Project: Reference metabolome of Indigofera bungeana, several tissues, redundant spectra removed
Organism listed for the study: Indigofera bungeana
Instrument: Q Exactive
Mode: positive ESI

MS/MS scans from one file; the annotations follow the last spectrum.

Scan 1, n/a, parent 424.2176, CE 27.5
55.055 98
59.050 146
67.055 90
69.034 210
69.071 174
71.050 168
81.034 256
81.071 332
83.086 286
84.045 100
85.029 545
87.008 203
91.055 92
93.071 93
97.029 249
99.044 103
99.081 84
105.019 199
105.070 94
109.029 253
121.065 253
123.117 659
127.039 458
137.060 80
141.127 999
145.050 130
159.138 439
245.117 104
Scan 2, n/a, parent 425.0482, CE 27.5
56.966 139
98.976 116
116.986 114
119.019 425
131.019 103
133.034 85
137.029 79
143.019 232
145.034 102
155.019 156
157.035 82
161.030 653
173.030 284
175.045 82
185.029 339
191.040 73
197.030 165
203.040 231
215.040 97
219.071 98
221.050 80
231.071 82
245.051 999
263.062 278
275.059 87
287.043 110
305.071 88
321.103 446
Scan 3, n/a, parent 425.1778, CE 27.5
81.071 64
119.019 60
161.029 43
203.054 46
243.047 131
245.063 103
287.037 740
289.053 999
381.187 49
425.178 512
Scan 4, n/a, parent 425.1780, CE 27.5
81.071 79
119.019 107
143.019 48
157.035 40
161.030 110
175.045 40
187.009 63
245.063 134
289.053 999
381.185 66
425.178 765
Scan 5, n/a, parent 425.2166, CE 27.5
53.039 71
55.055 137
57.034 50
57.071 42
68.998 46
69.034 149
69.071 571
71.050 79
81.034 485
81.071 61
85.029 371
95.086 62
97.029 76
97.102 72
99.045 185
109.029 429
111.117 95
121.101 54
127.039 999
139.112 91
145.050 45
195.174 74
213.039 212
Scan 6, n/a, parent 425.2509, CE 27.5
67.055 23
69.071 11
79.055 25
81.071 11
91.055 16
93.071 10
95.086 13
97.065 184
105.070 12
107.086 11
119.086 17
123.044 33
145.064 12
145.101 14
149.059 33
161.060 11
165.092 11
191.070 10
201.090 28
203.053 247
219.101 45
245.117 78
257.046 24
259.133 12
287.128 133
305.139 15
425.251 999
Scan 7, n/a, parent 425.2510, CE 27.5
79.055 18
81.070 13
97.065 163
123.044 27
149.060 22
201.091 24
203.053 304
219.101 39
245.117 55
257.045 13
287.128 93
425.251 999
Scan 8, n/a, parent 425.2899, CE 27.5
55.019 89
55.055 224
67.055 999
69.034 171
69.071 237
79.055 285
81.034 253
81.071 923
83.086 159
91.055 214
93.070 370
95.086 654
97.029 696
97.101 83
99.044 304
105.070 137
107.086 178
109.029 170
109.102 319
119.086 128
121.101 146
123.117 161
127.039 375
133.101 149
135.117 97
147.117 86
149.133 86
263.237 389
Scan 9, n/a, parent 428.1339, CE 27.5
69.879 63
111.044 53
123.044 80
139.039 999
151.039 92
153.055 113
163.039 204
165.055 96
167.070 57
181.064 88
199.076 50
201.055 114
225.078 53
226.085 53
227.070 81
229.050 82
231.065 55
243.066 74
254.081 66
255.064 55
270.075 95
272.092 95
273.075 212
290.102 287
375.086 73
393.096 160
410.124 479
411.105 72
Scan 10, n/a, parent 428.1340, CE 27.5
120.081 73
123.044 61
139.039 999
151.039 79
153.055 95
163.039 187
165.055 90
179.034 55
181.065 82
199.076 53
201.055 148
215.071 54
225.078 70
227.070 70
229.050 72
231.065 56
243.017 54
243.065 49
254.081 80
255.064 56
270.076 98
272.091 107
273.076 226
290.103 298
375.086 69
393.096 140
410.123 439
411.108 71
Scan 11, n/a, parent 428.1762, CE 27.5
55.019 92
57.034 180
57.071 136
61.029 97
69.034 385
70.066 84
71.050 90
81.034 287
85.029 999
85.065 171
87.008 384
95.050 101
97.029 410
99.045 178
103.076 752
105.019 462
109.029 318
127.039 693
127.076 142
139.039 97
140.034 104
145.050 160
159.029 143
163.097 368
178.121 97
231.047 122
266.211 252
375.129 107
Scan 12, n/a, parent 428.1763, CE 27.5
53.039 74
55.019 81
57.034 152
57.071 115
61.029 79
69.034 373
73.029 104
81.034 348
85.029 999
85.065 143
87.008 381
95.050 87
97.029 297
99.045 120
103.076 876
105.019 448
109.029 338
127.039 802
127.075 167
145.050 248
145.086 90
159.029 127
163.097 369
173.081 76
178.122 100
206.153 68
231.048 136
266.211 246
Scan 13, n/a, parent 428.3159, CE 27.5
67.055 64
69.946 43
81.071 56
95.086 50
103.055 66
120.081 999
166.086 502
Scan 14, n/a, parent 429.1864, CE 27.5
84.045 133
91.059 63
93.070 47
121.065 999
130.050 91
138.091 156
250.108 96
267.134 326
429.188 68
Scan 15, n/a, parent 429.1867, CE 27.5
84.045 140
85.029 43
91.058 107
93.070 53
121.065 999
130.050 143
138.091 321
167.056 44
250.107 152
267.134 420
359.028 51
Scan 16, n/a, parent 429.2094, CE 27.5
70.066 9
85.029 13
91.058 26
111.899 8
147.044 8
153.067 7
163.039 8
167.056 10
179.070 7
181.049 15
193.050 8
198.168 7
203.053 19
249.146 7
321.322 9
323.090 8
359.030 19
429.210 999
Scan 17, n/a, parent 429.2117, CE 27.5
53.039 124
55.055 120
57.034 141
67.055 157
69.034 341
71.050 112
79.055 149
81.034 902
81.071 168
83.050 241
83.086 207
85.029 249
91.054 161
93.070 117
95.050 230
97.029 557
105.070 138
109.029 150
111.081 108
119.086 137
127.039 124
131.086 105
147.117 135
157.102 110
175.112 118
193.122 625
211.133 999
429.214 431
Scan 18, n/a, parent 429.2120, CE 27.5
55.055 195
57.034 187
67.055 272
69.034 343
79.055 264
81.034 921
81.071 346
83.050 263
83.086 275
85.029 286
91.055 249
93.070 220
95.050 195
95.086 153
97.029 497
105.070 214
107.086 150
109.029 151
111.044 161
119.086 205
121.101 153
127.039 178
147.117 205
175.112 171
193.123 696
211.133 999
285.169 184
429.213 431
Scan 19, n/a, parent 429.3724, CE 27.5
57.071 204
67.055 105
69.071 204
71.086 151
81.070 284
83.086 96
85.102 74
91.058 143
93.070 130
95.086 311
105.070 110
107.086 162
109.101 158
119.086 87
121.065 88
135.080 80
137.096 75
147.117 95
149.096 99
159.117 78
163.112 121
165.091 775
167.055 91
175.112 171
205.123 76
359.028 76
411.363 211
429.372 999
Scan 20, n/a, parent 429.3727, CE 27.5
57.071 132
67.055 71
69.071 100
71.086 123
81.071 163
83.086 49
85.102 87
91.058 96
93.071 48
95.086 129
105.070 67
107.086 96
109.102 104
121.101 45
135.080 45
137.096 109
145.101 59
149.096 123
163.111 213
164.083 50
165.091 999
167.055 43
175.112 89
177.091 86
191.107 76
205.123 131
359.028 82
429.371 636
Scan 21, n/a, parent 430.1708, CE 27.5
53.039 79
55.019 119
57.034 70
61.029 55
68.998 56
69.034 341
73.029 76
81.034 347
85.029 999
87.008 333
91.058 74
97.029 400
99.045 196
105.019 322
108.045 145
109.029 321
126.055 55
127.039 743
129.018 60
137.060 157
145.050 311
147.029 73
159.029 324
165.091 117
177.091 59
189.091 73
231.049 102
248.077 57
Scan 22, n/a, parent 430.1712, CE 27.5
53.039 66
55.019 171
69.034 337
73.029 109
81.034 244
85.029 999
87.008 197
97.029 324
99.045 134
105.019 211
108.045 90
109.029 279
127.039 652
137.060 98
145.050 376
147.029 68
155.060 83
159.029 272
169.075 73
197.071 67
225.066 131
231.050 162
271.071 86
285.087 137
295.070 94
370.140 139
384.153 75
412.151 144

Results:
1 (424.2176): C18H34NO10+; most likely C18H30O10 as [M+NH4]+. No structure assigned.
Peaks:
245.117 = C15H17O3+
159.138 = C9H19O2+
145.050 = C6H9O4+
141.127 = C9H17O+
137.060 = C8H9O2+
127.039 = C6H7O3+
123.117 = C9H15+
121.065 = C8H9O+
109.029 = C6H5O2+
105.070 = C8H9+
105.019 = C3H5O4+
99.081 = C6H11O+
99.044 = C5H7O2+
97.029 = C5H5O2+
93.071 = C7H9+
91.055 = C7H7+
87.008 = C3H3O3+
85.029 = C4H5O2+
83.086 = C6H11+
81.071 = C6H9+
81.034 = C5H5O+
71.050 = C4H7O+
69.071 = C5H9+
69.034 = C4H5O+
67.055 = C5H7+
59.050 = C3H7O+
55.055 = C4H7+
2 (425.0482): Not annotated.
3 (425.1778): C19H30NaO9+; most likely C19H30O9 as [M+Na]+. No structure assigned.
Peaks:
425.178 = C19H30NaO9+ (precursor)
289.053 = C9H14NaO9+
287.037 = C9H12NaO9+
245.063 = C8H14NaO7+
243.047 = C8H12NaO7+
203.054 = C6H12NaO6+
81.071 = C6H9+
Structure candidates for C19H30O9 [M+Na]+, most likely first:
C=CC(C)(CCC=C(C)C)OC1OC(COC(=O)CC(=O)O)C(O)C(O)C1O (0.49)
CC(C)=CCCC(C)=CCOC1OC(COC(=O)CC(=O)O)C(O)C(O)C1O (0.18)
not listed (0.33)
4 (425.1780): C19H30NaO9+; most likely C19H30O9 as [M+Na]+. No structure assigned.
Peaks:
425.178 = C19H30NaO9+ (precursor)
289.053 = C9H14NaO9+
245.063 = C8H14NaO7+
187.009 = C3H7O9+
157.035 = C3H9O7+
143.019 = C2H7O7+
81.071 = C6H9+
Structure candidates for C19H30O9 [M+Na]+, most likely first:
C=CC(C)(CCC=C(C)C)OC1OC(COC(=O)CC(=O)O)C(O)C(O)C1O (0.30)
CC(C)=CCCC(C)=CCOC1OC(COC(=O)CC(=O)O)C(O)C(O)C1O (0.26)
not listed (0.44)
5 (425.2166): The ion is C22H33O8+.
Peaks:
213.039 = C9H9O6+
195.174 = C13H23O+
145.050 = C6H9O4+
139.112 = C9H15O+
127.039 = C6H7O3+
121.101 = C9H13+
111.117 = C8H15+
109.029 = C6H5O2+
99.045 = C5H7O2+
97.102 = C7H13+
97.029 = C5H5O2+
95.086 = C7H11+
85.029 = C4H5O2+
81.071 = C6H9+
81.034 = C5H5O+
71.050 = C4H7O+
69.071 = C5H9+
69.034 = C4H5O+
68.998 = C3HO2+
57.071 = C4H9+
57.034 = C3H5O+
55.055 = C4H7+
53.039 = C4H5+
6 (425.2509): C21H38NaO7+; most likely C21H38O7 as [M+Na]+. No structure assigned.
Peaks:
425.251 = C21H38NaO7+ (precursor)
219.101 = C13H15O3+
203.053 = C6H12NaO6+
201.090 = C13H13O2+
191.070 = C11H11O3+
165.092 = C10H13O2+
161.060 = C10H9O2+
149.059 = C9H9O2+
145.101 = C11H13+
145.064 = C10H9O+
123.044 = C7H7O2+
119.086 = C9H11+
107.086 = C8H11+
105.070 = C8H9+
97.065 = C6H9O+
95.086 = C7H11+
93.071 = C7H9+
91.055 = C7H7+
81.071 = C6H9+
79.055 = C6H7+
69.071 = C5H9+
67.055 = C5H7+
7 (425.2510): C21H38NaO7+; most likely C21H38O7 as [M+Na]+. No structure assigned.
Peaks:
425.251 = C21H38NaO7+ (precursor)
219.101 = C13H15O3+
203.053 = C6H12NaO6+
201.091 = C13H13O2+
149.060 = C9H9O2+
123.044 = C7H7O2+
97.065 = C6H9O+
81.070 = C6H9+
79.055 = C6H7+
8 (425.2899): The ion is C24H41O6+.
Peaks:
263.237 = C18H31O+
149.133 = C11H17+
147.117 = C11H15+
135.117 = C10H15+
133.101 = C10H13+
127.039 = C6H7O3+
123.117 = C9H15+
121.101 = C9H13+
119.086 = C9H11+
109.102 = C8H13+
109.029 = C6H5O2+
107.086 = C8H11+
105.070 = C8H9+
99.044 = C5H7O2+
97.101 = C7H13+
97.029 = C5H5O2+
95.086 = C7H11+
93.070 = C7H9+
91.055 = C7H7+
83.086 = C6H11+
81.071 = C6H9+
81.034 = C5H5O+
79.055 = C6H7+
69.071 = C5H9+
69.034 = C4H5O+
67.055 = C5H7+
55.055 = C4H7+
55.019 = C3H3O+
9 (428.1339): The ion is C22H22NO8+.
Peaks:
410.124 = C22H20NO7+ (H2O lost)
393.096 = C22H17O7+ (H2O + NH3 lost)
375.086 = C22H15O6+ (2 H2O + NH3 lost)
290.102 = C15H16NO5+
273.075 = C15H13O5+
272.092 = C15H14NO4+
270.075 = C15H12NO4+
255.064 = C15H11O4+
254.081 = C15H12NO3+
243.066 = C14H11O4+
231.065 = C13H11O4+
229.050 = C13H9O4+
227.070 = C14H11O3+
226.085 = C14H12NO2+
201.055 = C12H9O3+
199.076 = C13H11O2+
181.064 = C13H9O+
167.070 = C9H11O3+
165.055 = C9H9O3+
163.039 = C9H7O3+
153.055 = C8H9O3+
151.039 = C8H7O3+
139.039 = C7H7O3+
123.044 = C7H7O2+
111.044 = C6H7O2+
10 (428.1340): The ion is C22H22NO8+.
Peaks:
411.108 = C22H19O8+ (NH3 lost)
410.123 = C22H20NO7+ (H2O lost)
393.096 = C22H17O7+ (H2O + NH3 lost)
375.086 = C22H15O6+ (2 H2O + NH3 lost)
290.103 = C15H16NO5+
273.076 = C15H13O5+
272.091 = C15H14NO4+
270.076 = C15H12NO4+
254.081 = C15H12NO3+
243.065 = C14H11O4+
231.065 = C13H11O4+
229.050 = C13H9O4+
227.070 = C14H11O3+
215.071 = C13H11O3+
201.055 = C12H9O3+
199.076 = C13H11O2+
181.065 = C13H9O+
179.034 = C9H7O4+
165.055 = C9H9O3+
163.039 = C9H7O3+
153.055 = C8H9O3+
151.039 = C8H7O3+
139.039 = C7H7O3+
123.044 = C7H7O2+
120.081 = C8H10N+
11 (428.1762): C16H30NO12+; most likely C16H26O12 as [M+NH4]+. No structure assigned.
Peaks:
375.129 = C16H23O10+ (2 H2O + NH3 lost)
163.097 = C7H15O4+
159.029 = C6H7O5+
145.050 = C6H9O4+
139.039 = C7H7O3+
127.076 = C7H11O2+
127.039 = C6H7O3+
109.029 = C6H5O2+
105.019 = C3H5O4+
103.076 = C5H11O2+
99.045 = C5H7O2+
97.029 = C5H5O2+
95.050 = C6H7O+
87.008 = C3H3O3+
85.065 = C5H9O+
85.029 = C4H5O2+
81.034 = C5H5O+
71.050 = C4H7O+
69.034 = C4H5O+
61.029 = C2H5O2+
57.071 = C4H9+
57.034 = C3H5O+
55.019 = C3H3O+
12 (428.1763): C16H30NO12+; most likely C16H26O12 as [M+NH4]+. No structure assigned.
Peaks:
206.153 = C13H20NO+
178.122 = C11H16NO+
173.081 = C8H13O4+
163.097 = C7H15O4+
159.029 = C6H7O5+
145.086 = C7H13O3+
145.050 = C6H9O4+
127.075 = C7H11O2+
127.039 = C6H7O3+
109.029 = C6H5O2+
105.019 = C3H5O4+
103.076 = C5H11O2+
99.045 = C5H7O2+
97.029 = C5H5O2+
95.050 = C6H7O+
87.008 = C3H3O3+
85.065 = C5H9O+
85.029 = C4H5O2+
81.034 = C5H5O+
73.029 = C3H5O2+
69.034 = C4H5O+
61.029 = C2H5O2+
57.071 = C4H9+
57.034 = C3H5O+
55.019 = C3H3O+
53.039 = C4H5+
13 (428.3159): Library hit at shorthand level: FA 18:2 amide of phenylalanine | C27H41NO3 | [M+H]+.
Peaks:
166.086 = C9H12NO2+
120.081 = C8H10N+
103.055 = C8H7+
95.086 = C7H11+
81.071 = C6H9+
67.055 = C5H7+
14 (429.1864): C19H29N2O9+; most likely C19H28N2O9 as [M+H]+. No structure assigned.
Peaks:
429.188 = C19H29N2O9+ (precursor)
267.134 = C13H19N2O4+
250.108 = C13H16NO4+
138.091 = C8H12NO+
130.050 = C5H8NO3+
121.065 = C8H9O+
93.070 = C7H9+
84.045 = C4H6NO+
Structure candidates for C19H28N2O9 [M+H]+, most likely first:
NC(CCC(=O)NCCc1ccc(OC2OC(CO)C(O)C(O)C2O)cc1)C(=O)O (in silico) (0.18)
NC(=O)CCC(NCCc1ccc(OC2OC(CO)C(O)C(O)C2O)cc1)C(=O)O (in silico) (0.04)
not listed (0.78)
15 (429.1867): C19H29N2O9+; most likely C19H28N2O9 as [M+H]+. No structure assigned.
Peaks:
267.134 = C13H19N2O4+
250.107 = C13H16NO4+
167.056 = C5H11O6+
138.091 = C8H12NO+
130.050 = C5H8NO3+
121.065 = C8H9O+
93.070 = C7H9+
85.029 = C4H5O2+
84.045 = C4H6NO+
Structure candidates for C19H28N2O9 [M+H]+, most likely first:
NC(CCC(=O)NCCc1ccc(OC2OC(CO)C(O)C(O)C2O)cc1)C(=O)O (in silico) (0.18)
NC(=O)CCC(NCCc1ccc(OC2OC(CO)C(O)C(O)C2O)cc1)C(=O)O (in silico) (0.04)
not listed (0.78)
16 (429.2094): No confident match or formula.
17 (429.2117): The ion is C21H33O9+.
Peaks:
429.214 = C21H33O9+ (precursor)
211.133 = C12H19O3+
193.122 = C12H17O2+
175.112 = C12H15O+
157.102 = C12H13+
147.117 = C11H15+
131.086 = C10H11+
127.039 = C6H7O3+
119.086 = C9H11+
111.081 = C7H11O+
109.029 = C6H5O2+
105.070 = C8H9+
97.029 = C5H5O2+
95.050 = C6H7O+
93.070 = C7H9+
91.054 = C7H7+
85.029 = C4H5O2+
83.086 = C6H11+
83.050 = C5H7O+
81.071 = C6H9+
81.034 = C5H5O+
79.055 = C6H7+
71.050 = C4H7O+
69.034 = C4H5O+
67.055 = C5H7+
57.034 = C3H5O+
55.055 = C4H7+
53.039 = C4H5+
18 (429.2120): The ion is C21H33O9+.
Peaks:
429.213 = C21H33O9+ (precursor)
285.169 = C15H25O5+
211.133 = C12H19O3+
193.123 = C12H17O2+
175.112 = C12H15O+
147.117 = C11H15+
127.039 = C6H7O3+
121.101 = C9H13+
119.086 = C9H11+
111.044 = C6H7O2+
109.029 = C6H5O2+
107.086 = C8H11+
105.070 = C8H9+
97.029 = C5H5O2+
95.086 = C7H11+
95.050 = C6H7O+
93.070 = C7H9+
91.055 = C7H7+
85.029 = C4H5O2+
83.086 = C6H11+
83.050 = C5H7O+
81.071 = C6H9+
81.034 = C5H5O+
79.055 = C6H7+
69.034 = C4H5O+
67.055 = C5H7+
57.034 = C3H5O+
55.055 = C4H7+
19 (429.3724): The ion is C29H49O2+.
Peaks:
429.372 = C29H49O2+ (precursor)
411.363 = C29H47O+ (H2O lost)
205.123 = C13H17O2+
175.112 = C12H15O+
165.091 = C10H13O2+
163.112 = C11H15O+
159.117 = C12H15+
149.096 = C10H13O+
147.117 = C11H15+
137.096 = C9H13O+
135.080 = C9H11O+
121.065 = C8H9O+
119.086 = C9H11+
109.101 = C8H13+
107.086 = C8H11+
105.070 = C8H9+
95.086 = C7H11+
93.070 = C7H9+
85.102 = C6H13+
83.086 = C6H11+
81.070 = C6H9+
71.086 = C5H11+
69.071 = C5H9+
67.055 = C5H7+
57.071 = C4H9+
Structure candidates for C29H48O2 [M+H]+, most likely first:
Cc1c(C)c2c(c(C)c1O)CCC(C)(C=CCC(C)CCCC(C)CCCC(C)C)O2 (0.11)
not listed (0.89)
20 (429.3727): The ion is C29H49O2+. Likely class: Prenol lipids.
Peaks:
429.371 = C29H49O2+ (precursor)
205.123 = C13H17O2+
191.107 = C12H15O2+
177.091 = C11H13O2+
175.112 = C12H15O+
165.091 = C10H13O2+
163.111 = C11H15O+
149.096 = C10H13O+
145.101 = C11H13+
137.096 = C9H13O+
135.080 = C9H11O+
121.101 = C9H13+
109.102 = C8H13+
107.086 = C8H11+
105.070 = C8H9+
95.086 = C7H11+
93.071 = C7H9+
85.102 = C6H13+
83.086 = C6H11+
81.071 = C6H9+
71.086 = C5H11+
69.071 = C5H9+
67.055 = C5H7+
57.071 = C4H9+
Structure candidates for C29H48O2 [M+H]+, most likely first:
Cc1c(C)c2c(c(C)c1O)CCC(C)(C=CCC(C)CCCC(C)CCCC(C)C)O2 (0.26)
not listed (0.74)
21 (430.1708): C19H28NO10+; most likely C19H24O10 as [M+NH4]+. No structure assigned.
Peaks:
248.077 = C9H14NO7+
231.049 = C9H11O7+
189.091 = C12H13O2+
177.091 = C11H13O2+
165.091 = C10H13O2+
159.029 = C6H7O5+
147.029 = C5H7O5+
145.050 = C6H9O4+
137.060 = C8H9O2+
129.018 = C5H5O4+
127.039 = C6H7O3+
109.029 = C6H5O2+
105.019 = C3H5O4+
99.045 = C5H7O2+
97.029 = C5H5O2+
87.008 = C3H3O3+
85.029 = C4H5O2+
81.034 = C5H5O+
73.029 = C3H5O2+
69.034 = C4H5O+
68.998 = C3HO2+
61.029 = C2H5O2+
57.034 = C3H5O+
55.019 = C3H3O+
53.039 = C4H5+
Structure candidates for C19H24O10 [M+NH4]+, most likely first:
C=CCc1ccc(OC2OC(COC(=O)CC(=O)O)C(O)C(O)C2O)c(OC)c1 (0.26)
not listed (0.74)
22 (430.1712): C19H28NO10+; most likely C19H24O10 as [M+NH4]+. No structure assigned.
Peaks:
231.050 = C9H11O7+
159.029 = C6H7O5+
147.029 = C5H7O5+
145.050 = C6H9O4+
137.060 = C8H9O2+
127.039 = C6H7O3+
109.029 = C6H5O2+
105.019 = C3H5O4+
99.045 = C5H7O2+
97.029 = C5H5O2+
87.008 = C3H3O3+
85.029 = C4H5O2+
81.034 = C5H5O+
73.029 = C3H5O2+
69.034 = C4H5O+
55.019 = C3H3O+
53.039 = C4H5+
Structure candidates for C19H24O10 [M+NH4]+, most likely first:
C=CCc1ccc(OC2OC(COC(=O)CC(=O)O)C(O)C(O)C2O)c(OC)c1 (0.43)
not listed (0.57)
